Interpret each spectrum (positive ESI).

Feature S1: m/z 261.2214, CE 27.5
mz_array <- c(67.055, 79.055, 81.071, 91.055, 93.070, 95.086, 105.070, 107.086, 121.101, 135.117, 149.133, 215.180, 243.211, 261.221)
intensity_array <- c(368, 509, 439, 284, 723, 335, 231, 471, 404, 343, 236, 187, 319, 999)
label <- c("C5H7+", "C6H7+", "C6H9+", "C7H7+", "C7H9+", "C7H11+", "C8H9+", "C8H11+", "C9H13+", "C10H15+", "C11H17+", "C16H23+ (C2H6O lost)", "C18H27+ (H2O lost)", "precursor")
Ion formula C18H29O+; adduct and structure open.

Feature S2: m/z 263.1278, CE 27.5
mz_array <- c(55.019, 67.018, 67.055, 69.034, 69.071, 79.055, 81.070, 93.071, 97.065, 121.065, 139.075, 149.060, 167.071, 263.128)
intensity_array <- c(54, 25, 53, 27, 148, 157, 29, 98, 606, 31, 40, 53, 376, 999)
label <- c("C3H3O+", "C4H3O+", "C5H7+", "C4H5O+", "C5H9+", "C6H7+", "C6H9+", "C7H9+", "C6H9O+", "C8H9O+", "C8H11O2+", "C9H9O2+", "C9H11O3+ (C6H8O lost)", "precursor")
Ion formula C15H19O4+; adduct and structure open.

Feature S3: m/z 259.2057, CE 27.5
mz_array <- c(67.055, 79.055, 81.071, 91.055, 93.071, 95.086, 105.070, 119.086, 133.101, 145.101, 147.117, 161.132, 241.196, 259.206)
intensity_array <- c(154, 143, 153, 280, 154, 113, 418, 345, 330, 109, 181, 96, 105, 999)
label <- c("C5H7+", "C6H7+", "C6H9+", "C7H7+", "C7H9+", "C7H11+", "C8H9+", "C9H11+", "C10H13+", "C11H13+", "C11H15+", "C12H17+ (C6H10O lost)", "C18H25+ (H2O lost)", "precursor")
Ion formula C18H27O+; adduct and structure open.

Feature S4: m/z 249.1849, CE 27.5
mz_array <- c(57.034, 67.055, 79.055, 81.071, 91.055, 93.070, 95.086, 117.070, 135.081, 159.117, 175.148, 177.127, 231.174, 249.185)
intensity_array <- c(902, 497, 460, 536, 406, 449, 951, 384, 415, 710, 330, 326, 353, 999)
label <- c("C3H5O+", "C5H7+", "C6H7+", "C6H9+", "C7H7+", "C7H9+", "C7H11+", "C9H9+", "C9H11O+", "C12H15+ (C4H10O2 lost)", "C13H19+ (C3H6O2 lost)", "C12H17O+ (C4H8O lost)", "C16H23O+ (H2O lost)", "precursor")
Ion formula C16H25O2+; adduct and structure open.

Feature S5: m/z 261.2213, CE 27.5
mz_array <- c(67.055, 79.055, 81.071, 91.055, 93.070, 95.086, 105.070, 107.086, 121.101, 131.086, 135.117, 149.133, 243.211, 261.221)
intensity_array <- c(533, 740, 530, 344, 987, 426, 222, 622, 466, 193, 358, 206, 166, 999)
label <- c("C5H7+", "C6H7+", "C6H9+", "C7H7+", "C7H9+", "C7H11+", "C8H9+", "C8H11+", "C9H13+", "C10H11+", "C10H15+", "C11H17+", "C18H27+ (H2O lost)", "precursor")
Ion formula C18H29O+; adduct and structure open.

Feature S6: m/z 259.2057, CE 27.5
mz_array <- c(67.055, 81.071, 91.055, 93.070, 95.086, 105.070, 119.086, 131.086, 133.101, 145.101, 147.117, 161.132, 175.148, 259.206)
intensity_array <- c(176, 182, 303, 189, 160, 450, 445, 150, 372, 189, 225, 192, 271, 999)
label <- c("C5H7+", "C6H9+", "C7H7+", "C7H9+", "C7H11+", "C8H9+", "C9H11+", "C10H11+", "C10H13+", "C11H13+", "C11H15+", "C12H17+ (C6H10O lost)", "C13H19+ (C5H8O lost)", "precursor")
Ion formula C18H27O+; adduct and structure open. Likely class: Prenol lipids.

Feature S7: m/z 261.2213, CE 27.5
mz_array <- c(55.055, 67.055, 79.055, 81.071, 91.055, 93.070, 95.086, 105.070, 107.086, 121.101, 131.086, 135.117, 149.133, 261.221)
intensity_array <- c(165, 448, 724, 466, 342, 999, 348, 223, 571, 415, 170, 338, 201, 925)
label <- c("C4H7+", "C5H7+", "C6H7+", "C6H9+", "C7H7+", "C7H9+", "C7H11+", "C8H9+", "C8H11+", "C9H13+", "C10H11+", "C10H15+", "C11H17+", "precursor")
Ion formula C18H29O+; adduct and structure open.

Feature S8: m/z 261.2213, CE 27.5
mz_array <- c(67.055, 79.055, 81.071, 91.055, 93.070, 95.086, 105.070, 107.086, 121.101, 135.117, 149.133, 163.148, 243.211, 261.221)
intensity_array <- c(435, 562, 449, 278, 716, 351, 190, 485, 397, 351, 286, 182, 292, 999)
label <- c("C5H7+", "C6H7+", "C6H9+", "C7H7+", "C7H9+", "C7H11+", "C8H9+", "C8H11+", "C9H13+", "C10H15+", "C11H17+", "C12H19+ (C6H10O lost)", "C18H27+ (H2O lost)", "precursor")
Ion formula C18H29O+; adduct and structure open.

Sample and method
Study organism: Syzygium hancei
Acquired on: Q Exactive
Title: Reference metabolome of Syzygium hancei, several tissues, redundant spectra removed
